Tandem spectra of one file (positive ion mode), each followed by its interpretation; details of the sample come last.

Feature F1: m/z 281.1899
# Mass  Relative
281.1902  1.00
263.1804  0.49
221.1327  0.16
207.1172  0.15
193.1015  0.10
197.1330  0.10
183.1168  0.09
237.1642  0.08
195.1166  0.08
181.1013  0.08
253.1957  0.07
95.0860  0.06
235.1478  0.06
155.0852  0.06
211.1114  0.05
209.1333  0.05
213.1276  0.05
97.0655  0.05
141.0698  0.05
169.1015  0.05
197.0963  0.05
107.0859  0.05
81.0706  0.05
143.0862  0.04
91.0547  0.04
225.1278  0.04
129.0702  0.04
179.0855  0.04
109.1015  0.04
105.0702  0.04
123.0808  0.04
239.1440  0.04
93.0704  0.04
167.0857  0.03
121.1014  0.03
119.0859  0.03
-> The ion is C20H25O+. Confidence 1.00. Eluted at 559 s.
Peaks:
- 281.1902: C20H25O+ precursor
- 263.1804: C20H23+ (loss of H2O)
- 253.1957: C19H25+ (loss of CO)
- 239.1440: C17H19O+ (loss of C3H6)
- 237.1642: C18H21+ (loss of C2H4O)
- 225.1278: C16H17O+ (loss of C4H8)
- 221.1327: C17H17+ (loss of C3H8O)
- 213.1276: C15H17O+ (loss of C5H8)
- 211.1114: C15H15O+ (loss of C5H10)
- 209.1333: C16H17+ (loss of C4H8O)
- 207.1172: C16H15+ (loss of C4H10O)
- 197.1330: C15H17+ (loss of C5H8O)
- 197.0963: C14H13O+ (loss of C6H12)
- 195.1166: C15H15+ (loss of C5H10O)
- 193.1015: C15H13+ (loss of C5H12O)
- 183.1168: C14H15+ (loss of C6H10O)
- 181.1013: C14H13+
- 179.0855: C14H11+
- 169.1015: C13H13+
- 167.0857: C13H11+
- 155.0852: C12H11+
- 143.0862: C11H11+
- 141.0698: C11H9+
- 129.0702: C10H9+
- 123.0808: C8H11O+
- 121.1014: C9H13+
- 119.0859: C9H11+
- 109.1015: C8H13+
- 107.0859: C8H11+
- 105.0702: C8H9+
- 97.0655: C6H9O+
- 95.0860: C7H11+
- 93.0704: C7H9+
- 91.0547: C7H7+
- 81.0706: C6H9+

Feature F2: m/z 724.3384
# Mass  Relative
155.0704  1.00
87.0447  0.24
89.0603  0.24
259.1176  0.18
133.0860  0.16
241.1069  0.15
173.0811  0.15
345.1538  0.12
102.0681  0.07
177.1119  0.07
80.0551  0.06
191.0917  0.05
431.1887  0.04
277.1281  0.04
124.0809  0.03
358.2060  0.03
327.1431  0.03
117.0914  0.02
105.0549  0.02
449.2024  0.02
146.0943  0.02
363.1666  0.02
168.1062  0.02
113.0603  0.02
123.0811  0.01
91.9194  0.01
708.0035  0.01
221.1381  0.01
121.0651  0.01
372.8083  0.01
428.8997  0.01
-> C32H54NO17+; most likely C32H50O17 as [M+NH4]+. No structure assigned. Class: Carboxylic acids and derivatives. Confidence 0.96. Eluted at 564 s.
Candidates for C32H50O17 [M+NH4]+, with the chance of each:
- 24% CC(O)CC(=O)OC(C)CC(=O)OC(C)CC(=O)OC(C)CC(=O)OC(C)CC(=O)OC(C)CC(=O)OC(C)CC(=O)OC(C)CC(=O)O (in silico)
- 76% none of these
Peaks:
- 277.1281: C12H21O7+
- 259.1176: C12H19O6+
- 241.1069: C12H17O5+
- 191.0917: C8H15O5+
- 177.1119: C8H17O4+
- 173.0811: C8H13O4+
- 155.0704: C8H11O3+
- 133.0860: C6H13O3+
- 89.0603: C4H9O2+
- 87.0447: C4H7O2+

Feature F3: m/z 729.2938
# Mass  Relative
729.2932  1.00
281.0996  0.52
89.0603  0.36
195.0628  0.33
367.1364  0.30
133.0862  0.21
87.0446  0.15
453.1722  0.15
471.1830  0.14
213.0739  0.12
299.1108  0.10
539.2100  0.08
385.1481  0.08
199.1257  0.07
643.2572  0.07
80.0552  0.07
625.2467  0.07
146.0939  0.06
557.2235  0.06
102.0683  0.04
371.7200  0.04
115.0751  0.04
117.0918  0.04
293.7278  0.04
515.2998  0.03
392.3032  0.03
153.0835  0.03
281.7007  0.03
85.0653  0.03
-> C32H50NaO17+; most likely C32H50O17 as [M+Na]+. No structure assigned. Confidence 0.98. Eluted at 564 s.
Candidates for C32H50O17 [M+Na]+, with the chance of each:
- 19% CC(O)CC(=O)OC(C)CC(=O)OC(C)CC(=O)OC(C)CC(=O)OC(C)CC(=O)OC(C)CC(=O)OC(C)CC(=O)OC(C)CC(=O)O (in silico)
- 81% none of these
Peaks:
- 729.2932: C32H50NaO17+ precursor
- 643.2572: C28H44NaO15+ (loss of C4H6O2)
- 625.2467: C28H42NaO14+
- 539.2100: C24H36NaO12+
- 515.2998: C28H44NaO7+
- 385.1481: C16H26NaO9+
- 367.1364: C16H24NaO8+
- 299.1108: C12H20NaO7+
- 281.0996: C12H18NaO6+
- 213.0739: C8H14NaO5+
- 195.0628: C8H12NaO4+
- 133.0862: C6H13O3+
- 117.0918: C6H13O2+
- 115.0751: C6H11O2+
- 89.0603: C4H9O2+
- 87.0446: C4H7O2+
- 85.0653: C5H9O+

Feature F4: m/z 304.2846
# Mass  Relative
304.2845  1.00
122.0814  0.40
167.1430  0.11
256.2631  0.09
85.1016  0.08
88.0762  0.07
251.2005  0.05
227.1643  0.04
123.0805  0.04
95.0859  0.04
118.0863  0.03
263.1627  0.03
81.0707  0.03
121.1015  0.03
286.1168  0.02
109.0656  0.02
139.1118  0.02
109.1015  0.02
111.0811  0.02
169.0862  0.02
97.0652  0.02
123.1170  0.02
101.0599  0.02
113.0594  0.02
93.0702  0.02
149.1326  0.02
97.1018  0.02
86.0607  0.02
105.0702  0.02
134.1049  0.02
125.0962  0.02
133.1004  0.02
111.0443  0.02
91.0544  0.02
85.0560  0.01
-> The ion is C17H38NO3+. Confidence 0.93. Eluted at 553 s.
Peaks:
- 304.2845: C17H38NO3+ precursor
- 167.1430: C11H19O+
- 149.1326: C11H17+
- 139.1118: C9H15O+
- 125.0962: C8H13O+
- 123.1170: C9H15+
- 123.0805: C8H11O+
- 122.0814: C4H12NO3+
- 121.1015: C9H13+
- 118.0863: C5H12NO2+
- 113.0594: C6H9O2+
- 111.0811: C7H11O+
- 109.1015: C8H13+
- 109.0656: C7H9O+
- 105.0702: C8H9+
- 101.0599: C5H9O2+
- 97.1018: C7H13+
- 97.0652: C6H9O+
- 95.0859: C7H11+
- 93.0702: C7H9+
- 88.0762: C4H10NO+
- 86.0607: C4H8NO+
- 85.1016: C6H13+
- 81.0707: C6H9+

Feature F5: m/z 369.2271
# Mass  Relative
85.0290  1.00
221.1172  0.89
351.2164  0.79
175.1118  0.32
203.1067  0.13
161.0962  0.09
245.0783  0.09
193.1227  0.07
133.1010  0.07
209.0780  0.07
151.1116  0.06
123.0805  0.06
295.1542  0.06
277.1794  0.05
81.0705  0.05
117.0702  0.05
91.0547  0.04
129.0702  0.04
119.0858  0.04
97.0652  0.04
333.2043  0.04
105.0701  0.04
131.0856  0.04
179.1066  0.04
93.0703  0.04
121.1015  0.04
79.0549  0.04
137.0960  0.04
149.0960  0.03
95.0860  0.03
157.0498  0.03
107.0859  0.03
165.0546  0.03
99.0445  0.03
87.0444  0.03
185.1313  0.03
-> The ion is C20H33O6+. Confidence 0.98. Eluted at 543 s.
Peaks:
- 295.1542: C16H23O5+ (loss of C4H10O)
- 221.1172: C13H17O3+
- 193.1227: C12H17O2+
- 175.1118: C12H15O+
- 161.0962: C11H13O+
- 151.1116: C10H15O+
- 133.1010: C10H13+
- 129.0702: C10H9+
- 123.0805: C8H11O+
- 119.0858: C9H11+
- 117.0702: C9H9+
- 97.0652: C6H9O+
- 91.0547: C7H7+
- 85.0290: C4H5O2+
- 81.0705: C6H9+

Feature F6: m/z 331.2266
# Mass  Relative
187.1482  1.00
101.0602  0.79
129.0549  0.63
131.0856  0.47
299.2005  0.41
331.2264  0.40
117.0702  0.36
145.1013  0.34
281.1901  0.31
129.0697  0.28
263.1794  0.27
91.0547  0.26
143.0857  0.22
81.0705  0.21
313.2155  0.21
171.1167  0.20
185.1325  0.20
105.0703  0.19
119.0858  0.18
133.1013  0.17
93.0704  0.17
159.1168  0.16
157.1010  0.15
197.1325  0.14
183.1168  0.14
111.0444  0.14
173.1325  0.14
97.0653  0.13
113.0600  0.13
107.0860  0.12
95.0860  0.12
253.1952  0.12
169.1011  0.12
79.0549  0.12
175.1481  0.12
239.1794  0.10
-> The ion is C21H31O3+. Confidence 1.00. Eluted at 558 s.
Peaks:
- 331.2264: C21H31O3+ precursor
- 299.2005: C20H27O2+ (loss of CH4O)
- 281.1901: C20H25O+ (loss of CH6O2)
- 263.1794: C20H23+ (loss of CH8O3)
- 253.1952: C19H25+ (loss of C2H6O3)
- 239.1794: C18H23+ (loss of C3H8O3)
- 197.1325: C15H17+
- 187.1482: C14H19+
- 185.1325: C14H17+
- 183.1168: C14H15+
- 175.1481: C13H19+
- 173.1325: C13H17+
- 171.1167: C13H15+
- 169.1011: C13H13+
- 159.1168: C12H15+
- 157.1010: C12H13+
- 145.1013: C11H13+
- 143.0857: C11H11+
- 133.1013: C10H13+
- 131.0856: C10H11+
- 129.0697: C10H9+
- 129.0549: C6H9O3+
- 119.0858: C9H11+
- 117.0702: C9H9+
- 113.0600: C6H9O2+
- 111.0444: C6H7O2+
- 107.0860: C8H11+
- 105.0703: C8H9+
- 101.0602: C5H9O2+
- 97.0653: C6H9O+
- 95.0860: C7H11+
- 93.0704: C7H9+
- 91.0547: C7H7+
- 81.0705: C6H9+
- 79.0549: C6H7+

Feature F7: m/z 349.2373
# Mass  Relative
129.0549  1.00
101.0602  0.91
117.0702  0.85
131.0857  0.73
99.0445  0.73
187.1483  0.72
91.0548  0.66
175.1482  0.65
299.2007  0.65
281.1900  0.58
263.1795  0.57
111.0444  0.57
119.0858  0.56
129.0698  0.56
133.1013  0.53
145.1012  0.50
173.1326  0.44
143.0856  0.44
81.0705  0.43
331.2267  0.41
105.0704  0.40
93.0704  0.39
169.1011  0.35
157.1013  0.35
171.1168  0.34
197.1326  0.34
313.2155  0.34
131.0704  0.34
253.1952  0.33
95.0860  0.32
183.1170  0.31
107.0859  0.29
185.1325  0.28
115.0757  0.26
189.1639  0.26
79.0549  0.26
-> The ion is C21H33O4+. Confidence 1.00. Eluted at 558 s.
Peaks:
- 331.2267: C21H31O3+ (loss of H2O)
- 299.2007: C20H27O2+ (loss of CH6O2)
- 281.1900: C20H25O+ (loss of CH8O3)
- 263.1795: C20H23+ (loss of CH10O4)
- 253.1952: C19H25+ (loss of C2H8O4)
- 189.1639: C14H21+
- 187.1483: C14H19+
- 185.1325: C14H17+
- 183.1170: C14H15+
- 175.1482: C13H19+
- 173.1326: C13H17+
- 171.1168: C13H15+
- 169.1011: C13H13+
- 157.1013: C12H13+
- 145.1012: C11H13+
- 143.0856: C11H11+
- 133.1013: C10H13+
- 131.0857: C10H11+
- 131.0704: C6H11O3+
- 129.0698: C10H9+
- 129.0549: C6H9O3+
- 119.0858: C9H11+
- 117.0702: C9H9+
- 115.0757: C6H11O2+
- 111.0444: C6H7O2+
- 107.0859: C8H11+
- 105.0704: C8H9+
- 101.0602: C5H9O2+
- 99.0445: C5H7O2+
- 95.0860: C7H11+
- 93.0704: C7H9+
- 91.0548: C7H7+
- 81.0705: C6H9+
- 79.0549: C6H7+

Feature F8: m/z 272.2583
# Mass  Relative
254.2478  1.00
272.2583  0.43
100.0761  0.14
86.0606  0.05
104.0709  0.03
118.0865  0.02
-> C16H34NO2+; most likely C16H33NO2 as [M+H]+. No structure assigned. Confidence 0.81. Eluted at 549 s.
Candidates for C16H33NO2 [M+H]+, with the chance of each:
- 11% CCCCCCCCCCCCN1CCOC(O)C1 (in silico)
- 89% none of these
Peaks:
- 272.2583: C16H34NO2+ precursor
- 254.2478: C16H32NO+ (loss of H2O)
- 100.0761: C5H10NO+
- 86.0606: C4H8NO+

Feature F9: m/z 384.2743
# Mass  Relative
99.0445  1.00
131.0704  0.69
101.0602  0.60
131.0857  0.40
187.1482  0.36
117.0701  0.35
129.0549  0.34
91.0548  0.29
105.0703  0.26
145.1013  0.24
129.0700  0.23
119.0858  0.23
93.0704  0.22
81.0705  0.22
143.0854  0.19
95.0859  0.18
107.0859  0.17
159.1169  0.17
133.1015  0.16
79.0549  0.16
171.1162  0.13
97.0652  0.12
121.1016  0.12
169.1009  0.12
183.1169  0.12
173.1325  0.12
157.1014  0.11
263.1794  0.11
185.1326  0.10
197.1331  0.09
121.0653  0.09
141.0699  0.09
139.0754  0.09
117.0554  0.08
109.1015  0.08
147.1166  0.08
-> The ion is C21H38NO5+. Confidence 0.99. Eluted at 563 s.
Peaks:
- 197.1331: C15H17+
- 187.1482: C14H19+
- 185.1326: C14H17+
- 183.1169: C14H15+
- 173.1325: C13H17+
- 169.1009: C13H13+
- 159.1169: C12H15+
- 157.1014: C12H13+
- 147.1166: C11H15+
- 145.1013: C11H13+
- 143.0854: C11H11+
- 141.0699: C11H9+
- 139.0754: C8H11O2+
- 133.1015: C10H13+
- 131.0857: C10H11+
- 131.0704: C6H11O3+
- 129.0700: C10H9+
- 129.0549: C6H9O3+
- 121.1016: C9H13+
- 121.0653: C8H9O+
- 119.0858: C9H11+
- 117.0701: C9H9+
- 117.0554: C5H9O3+
- 109.1015: C8H13+
- 107.0859: C8H11+
- 105.0703: C8H9+
- 101.0602: C5H9O2+
- 99.0445: C5H7O2+
- 97.0652: C6H9O+
- 95.0859: C7H11+
- 93.0704: C7H9+
- 91.0548: C7H7+
- 81.0705: C6H9+
- 79.0549: C6H7+

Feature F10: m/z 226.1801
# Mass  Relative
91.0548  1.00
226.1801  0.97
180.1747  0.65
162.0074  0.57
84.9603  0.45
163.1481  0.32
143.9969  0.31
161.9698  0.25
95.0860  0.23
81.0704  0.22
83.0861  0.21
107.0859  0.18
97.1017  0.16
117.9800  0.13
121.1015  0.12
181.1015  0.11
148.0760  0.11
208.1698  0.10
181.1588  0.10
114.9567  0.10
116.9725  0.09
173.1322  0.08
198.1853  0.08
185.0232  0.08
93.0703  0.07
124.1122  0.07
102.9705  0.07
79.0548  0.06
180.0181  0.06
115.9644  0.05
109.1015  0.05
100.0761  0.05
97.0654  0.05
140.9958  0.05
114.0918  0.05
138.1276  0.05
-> The ion is C13H24NO2+. Confidence 1.00. Eluted at 549 s.
Candidates, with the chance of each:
- 7% 13-amino-13-oxotridecanoic acid, NC(=O)CCCCCCCCCCCC(=O)O as [M+H-H2O]+ (in silico)
- 4% 12-cyanododecanoic acid, N#CCCCCCCCCCCCC(=O)O as [M+H]+
- 89% none of these
Peaks:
- 226.1801: C13H24NO2+ precursor
- 208.1698: C13H22NO+ (loss of H2O)
- 198.1853: C12H24NO+ (loss of CO)
- 181.1588: C12H21O+ (loss of CH3NO)
- 180.1747: C12H22N+ (loss of CH2O2)
- 173.1322: C13H17+ (loss of 2 H2O + NH3)
- 163.1481: C12H19+ (loss of CH5NO2)
- 138.1276: C9H16N+ (loss of C4H8O2)
- 124.1122: C8H14N+
- 121.1015: C9H13+
- 114.0918: C6H12NO+
- 109.1015: C8H13+
- 107.0859: C8H11+
- 100.0761: C5H10NO+
- 97.1017: C7H13+
- 97.0654: C6H9O+
- 95.0860: C7H11+
- 93.0703: C7H9+
- 91.0548: C7H7+
- 83.0861: C6H11+
- 81.0704: C6H9+
- 79.0548: C6H7+

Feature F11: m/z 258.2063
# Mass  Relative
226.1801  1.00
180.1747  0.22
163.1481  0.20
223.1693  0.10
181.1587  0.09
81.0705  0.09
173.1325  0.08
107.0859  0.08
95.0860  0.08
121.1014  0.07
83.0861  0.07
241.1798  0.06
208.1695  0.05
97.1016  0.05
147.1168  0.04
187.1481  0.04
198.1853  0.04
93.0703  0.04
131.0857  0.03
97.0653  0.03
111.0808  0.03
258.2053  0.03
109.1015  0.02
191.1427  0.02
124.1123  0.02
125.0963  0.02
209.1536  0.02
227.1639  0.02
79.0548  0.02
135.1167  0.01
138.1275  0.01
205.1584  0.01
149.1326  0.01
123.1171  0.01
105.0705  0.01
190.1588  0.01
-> The ion is C14H28NO3+. Class: Fatty Acyls. Confidence 1.00. Eluted at 549 s.
Peaks:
- 258.2053: C14H28NO3+ precursor
- 241.1798: C14H25O3+ (loss of NH3)
- 226.1801: C13H24NO2+ (loss of CH4O)
- 223.1693: C14H23O2+ (loss of H2O + NH3)
- 208.1695: C13H22NO+ (loss of CH6O2)
- 181.1587: C12H21O+ (loss of C2H7NO2)
- 180.1747: C12H22N+ (loss of C2H6O3)
- 173.1325: C13H17+ (loss of CH11NO3)
- 163.1481: C12H19+ (loss of C2H9NO3)
- 147.1168: C11H15+
- 121.1014: C9H13+
- 107.0859: C8H11+
- 97.1016: C7H13+
- 95.0860: C7H11+
- 83.0861: C6H11+
- 81.0705: C6H9+

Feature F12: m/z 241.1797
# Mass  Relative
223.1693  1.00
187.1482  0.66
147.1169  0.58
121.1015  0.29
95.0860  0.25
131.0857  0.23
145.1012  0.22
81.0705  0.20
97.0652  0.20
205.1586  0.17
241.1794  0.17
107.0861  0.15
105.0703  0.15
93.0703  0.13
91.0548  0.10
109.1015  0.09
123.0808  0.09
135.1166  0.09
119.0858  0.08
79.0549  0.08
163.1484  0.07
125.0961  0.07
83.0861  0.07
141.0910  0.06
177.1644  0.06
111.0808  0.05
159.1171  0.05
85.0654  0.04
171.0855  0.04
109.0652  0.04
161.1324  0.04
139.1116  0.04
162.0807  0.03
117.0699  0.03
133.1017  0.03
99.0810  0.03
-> C14H25O3+; most likely C14H24O3 as [M+H]+. No structure assigned. Confidence 0.80. Eluted at 550 s.
Peaks:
- 241.1794: C14H25O3+ precursor
- 223.1693: C14H23O2+ (loss of H2O)
- 205.1586: C14H21O+ (loss of 2 H2O)
- 187.1482: C14H19+ (loss of 3 H2O)
- 177.1644: C13H21+ (loss of CH2O2 + H2O)
- 163.1484: C12H19+ (loss of C2H6O3)
- 159.1171: C12H15+ (loss of C2H10O3)
- 147.1169: C11H15+ (loss of C3H10O3)
- 145.1012: C11H13+ (loss of C3H12O3)
- 141.0910: C8H13O2+
- 135.1166: C10H15+
- 131.0857: C10H11+
- 125.0961: C8H13O+
- 123.0808: C8H11O+
- 121.1015: C9H13+
- 119.0858: C9H11+
- 111.0808: C7H11O+
- 109.1015: C8H13+
- 109.0652: C7H9O+
- 107.0861: C8H11+
- 105.0703: C8H9+
- 97.0652: C6H9O+
- 95.0860: C7H11+
- 93.0703: C7H9+
- 91.0548: C7H7+
- 85.0654: C5H9O+
- 83.0861: C6H11+
- 81.0705: C6H9+
- 79.0549: C6H7+

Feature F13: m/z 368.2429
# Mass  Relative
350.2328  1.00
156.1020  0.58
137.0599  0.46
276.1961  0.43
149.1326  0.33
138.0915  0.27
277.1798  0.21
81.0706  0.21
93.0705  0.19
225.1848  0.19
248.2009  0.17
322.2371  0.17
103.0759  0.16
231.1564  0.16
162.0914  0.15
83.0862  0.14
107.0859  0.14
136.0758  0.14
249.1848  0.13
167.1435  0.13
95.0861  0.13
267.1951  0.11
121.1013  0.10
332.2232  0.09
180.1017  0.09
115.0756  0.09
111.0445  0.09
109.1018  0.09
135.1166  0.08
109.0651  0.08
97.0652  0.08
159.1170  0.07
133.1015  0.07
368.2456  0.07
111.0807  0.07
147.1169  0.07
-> The ion is C20H34NO5+. Confidence 1.00. Eluted at 570 s.
Peaks:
- 368.2456: C20H34NO5+ precursor
- 350.2328: C20H32NO4+ (loss of H2O)
- 332.2232: C20H30NO3+ (loss of 2 H2O)
- 277.1798: C17H25O3+ (loss of C3H9NO2)
- 276.1961: C17H26NO2+ (loss of C3H8O3)
- 249.1848: C16H25O2+
- 248.2009: C16H26NO+
- 225.1848: C14H25O2+
- 180.1017: C10H14NO2+
- 167.1435: C11H19O+
- 162.0914: C10H12NO+
- 159.1170: C12H15+
- 156.1020: C8H14NO2+
- 149.1326: C11H17+
- 147.1169: C11H15+
- 138.0915: C8H12NO+
- 137.0599: C8H9O2+
- 136.0758: C8H10NO+
- 135.1166: C10H15+
- 133.1015: C10H13+
- 121.1013: C9H13+
- 115.0756: C6H11O2+
- 111.0807: C7H11O+
- 111.0445: C6H7O2+
- 109.1018: C8H13+
- 109.0651: C7H9O+
- 107.0859: C8H11+
- 103.0759: C5H11O2+
- 97.0652: C6H9O+
- 95.0861: C7H11+
- 93.0705: C7H9+
- 83.0862: C6H11+
- 81.0706: C6H9+

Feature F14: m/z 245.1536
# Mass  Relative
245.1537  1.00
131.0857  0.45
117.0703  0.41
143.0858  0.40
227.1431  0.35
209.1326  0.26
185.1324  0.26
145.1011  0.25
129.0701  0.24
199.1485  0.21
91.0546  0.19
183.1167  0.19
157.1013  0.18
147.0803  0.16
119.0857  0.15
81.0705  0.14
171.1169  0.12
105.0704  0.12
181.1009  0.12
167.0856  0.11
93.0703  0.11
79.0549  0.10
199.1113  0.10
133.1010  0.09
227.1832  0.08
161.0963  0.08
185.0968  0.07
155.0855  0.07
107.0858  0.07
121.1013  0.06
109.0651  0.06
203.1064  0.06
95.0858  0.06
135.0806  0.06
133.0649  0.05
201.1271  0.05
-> The ion is C16H21O2+. Confidence 1.00. Eluted at 572 s.
Peaks:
- 245.1537: C16H21O2+ precursor
- 227.1431: C16H19O+ (loss of H2O)
- 209.1326: C16H17+ (loss of 2 H2O)
- 203.1064: C13H15O2+ (loss of C3H6)
- 201.1271: C14H17O+ (loss of C2H4O)
- 199.1485: C15H19+ (loss of CH2O2)
- 185.1324: C14H17+ (loss of C2H4O2)
- 185.0968: C13H13O+ (loss of C3H8O)
- 183.1167: C14H15+ (loss of C2H6O2)
- 181.1009: C14H13+ (loss of C2H8O2)
- 171.1169: C13H15+ (loss of C3H6O2)
- 167.0856: C13H11+ (loss of C3H10O2)
- 161.0963: C11H13O+ (loss of C5H8O)
- 157.1013: C12H13+ (loss of C4H8O2)
- 155.0855: C12H11+ (loss of C4H10O2)
- 147.0803: C10H11O+ (loss of C6H10O)
- 145.1011: C11H13+
- 143.0858: C11H11+
- 135.0806: C9H11O+
- 133.1010: C10H13+
- 133.0649: C9H9O+
- 131.0857: C10H11+
- 129.0701: C10H9+
- 121.1013: C9H13+
- 119.0857: C9H11+
- 117.0703: C9H9+
- 109.0651: C7H9O+
- 107.0858: C8H11+
- 105.0704: C8H9+
- 95.0858: C7H11+
- 93.0703: C7H9+
- 91.0546: C7H7+
- 81.0705: C6H9+
- 79.0549: C6H7+

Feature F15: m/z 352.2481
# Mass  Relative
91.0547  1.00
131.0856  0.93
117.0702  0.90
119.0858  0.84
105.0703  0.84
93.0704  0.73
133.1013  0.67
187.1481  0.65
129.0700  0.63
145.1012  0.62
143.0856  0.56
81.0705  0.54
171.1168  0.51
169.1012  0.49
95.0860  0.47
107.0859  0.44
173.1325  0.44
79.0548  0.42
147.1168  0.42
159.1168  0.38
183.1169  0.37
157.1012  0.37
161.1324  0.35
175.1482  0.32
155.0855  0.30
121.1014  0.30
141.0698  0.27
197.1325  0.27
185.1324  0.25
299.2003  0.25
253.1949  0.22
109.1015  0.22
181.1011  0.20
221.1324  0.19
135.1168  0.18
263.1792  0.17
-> C20H34NO4+; most likely C20H30O4 as [M+NH4]+. No structure assigned. Confidence 0.94. Eluted at 559 s.
Peaks:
- 253.1949: C19H25+ (loss of CH9NO4)
- 221.1324: C17H17+
- 187.1481: C14H19+
- 185.1324: C14H17+
- 183.1169: C14H15+
- 181.1011: C14H13+
- 175.1482: C13H19+
- 173.1325: C13H17+
- 171.1168: C13H15+
- 169.1012: C13H13+
- 161.1324: C12H17+
- 159.1168: C12H15+
- 157.1012: C12H13+
- 155.0855: C12H11+
- 147.1168: C11H15+
- 145.1012: C11H13+
- 143.0856: C11H11+
- 141.0698: C11H9+
- 135.1168: C10H15+
- 133.1013: C10H13+
- 131.0856: C10H11+
- 129.0700: C10H9+
- 121.1014: C9H13+
- 119.0858: C9H11+
- 117.0702: C9H9+
- 109.1015: C8H13+
- 107.0859: C8H11+
- 105.0703: C8H9+
- 95.0860: C7H11+
- 93.0704: C7H9+
- 91.0547: C7H7+
- 81.0705: C6H9+
- 79.0548: C6H7+

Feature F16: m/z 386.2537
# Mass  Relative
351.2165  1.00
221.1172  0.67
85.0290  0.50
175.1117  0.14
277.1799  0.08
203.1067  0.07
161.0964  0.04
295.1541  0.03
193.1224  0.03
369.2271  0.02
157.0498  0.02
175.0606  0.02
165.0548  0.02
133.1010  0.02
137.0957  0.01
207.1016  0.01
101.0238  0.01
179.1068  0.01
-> C20H36NO6+; most likely C20H32O6 as [M+NH4]+. No structure assigned. Confidence 0.95. Eluted at 542 s.
Peaks:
- 351.2165: C20H31O5+ (loss of H2O + NH3)
- 277.1799: C17H25O3+
- 203.1067: C13H15O2+
- 175.1117: C12H15O+
- 85.0290: C4H5O2+

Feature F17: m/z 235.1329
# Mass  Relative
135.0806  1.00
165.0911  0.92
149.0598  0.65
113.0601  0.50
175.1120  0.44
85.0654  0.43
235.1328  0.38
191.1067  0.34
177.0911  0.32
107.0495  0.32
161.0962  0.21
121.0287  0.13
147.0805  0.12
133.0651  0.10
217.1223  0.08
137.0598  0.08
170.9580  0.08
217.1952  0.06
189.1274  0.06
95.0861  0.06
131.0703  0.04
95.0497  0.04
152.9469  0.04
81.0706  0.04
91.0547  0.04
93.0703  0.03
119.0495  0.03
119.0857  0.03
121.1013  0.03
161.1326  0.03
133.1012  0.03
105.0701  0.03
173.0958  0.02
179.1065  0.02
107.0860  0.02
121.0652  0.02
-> The ion is C14H19O3+. Confidence 1.00. Eluted at 542 s.
Peaks:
- 235.1328: C14H19O3+ precursor
- 217.1223: C14H17O2+ (loss of H2O)
- 191.1067: C12H15O2+ (loss of C2H4O)
- 189.1274: C13H17O+ (loss of CH2O2)
- 177.0911: C11H13O2+ (loss of C3H6O)
- 175.1120: C12H15O+ (loss of C2H4O2)
- 165.0911: C10H13O2+ (loss of C4H6O)
- 161.0962: C11H13O+ (loss of C3H6O2)
- 149.0598: C9H9O2+ (loss of C5H10O)
- 147.0805: C10H11O+ (loss of C4H8O2)
- 137.0598: C8H9O2+ (loss of C6H10O)
- 135.0806: C9H11O+
- 133.0651: C9H9O+
- 131.0703: C6H11O3+
- 121.0287: C7H5O2+
- 113.0601: C6H9O2+
- 107.0495: C7H7O+
- 95.0861: C7H11+
- 95.0497: C6H7O+
- 85.0654: C5H9O+
- 81.0706: C6H9+

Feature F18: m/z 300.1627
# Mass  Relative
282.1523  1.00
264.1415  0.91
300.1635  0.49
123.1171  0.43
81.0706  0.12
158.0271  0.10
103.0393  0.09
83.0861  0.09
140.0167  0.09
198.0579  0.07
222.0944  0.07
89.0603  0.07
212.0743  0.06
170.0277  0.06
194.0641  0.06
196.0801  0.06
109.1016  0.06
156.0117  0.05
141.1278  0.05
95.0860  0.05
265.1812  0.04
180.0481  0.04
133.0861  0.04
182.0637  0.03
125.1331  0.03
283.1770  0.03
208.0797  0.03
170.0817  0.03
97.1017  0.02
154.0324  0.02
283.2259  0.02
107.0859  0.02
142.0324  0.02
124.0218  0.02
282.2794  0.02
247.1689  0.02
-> C15H26NO3S+; most likely C15H25NO3S as [M+H]+. No structure assigned. Confidence 0.85. Eluted at 567 s.
Peaks:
- 300.1635: C15H26NO3S+ precursor
- 282.1523: C15H24NO2S+ (loss of H2O)
- 264.1415: C15H22NOS+ (loss of 2 H2O)
- 222.0944: C12H16NOS+ (loss of C3H10O2)
- 212.0743: C10H14NO2S+ (loss of C5H12O)
- 198.0579: C9H12NO2S+
- 196.0801: C10H14NOS+
- 170.0277: C7H8NO2S+
- 158.0271: C6H8NO2S+
- 156.0117: C6H6NO2S+
- 141.1278: C9H17O+
- 140.0167: C6H6NOS+
- 123.1171: C9H15+
- 109.1016: C8H13+
- 103.0393: C4H7O3+
- 95.0860: C7H11+
- 83.0861: C6H11+
- 81.0706: C6H9+

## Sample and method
Source: Pseudo-nitzschia antarctica
Mass spectrometer: Q Exactive
Material: cell extract
Extract: 20% methanol
Method: Q Exactive, positive mode, top5 DDA
Project: Pseudonitzschia Cell Extracts 191228
Keywords: Pseudo-Nitzschia, Metabolomics, GNPS
Repository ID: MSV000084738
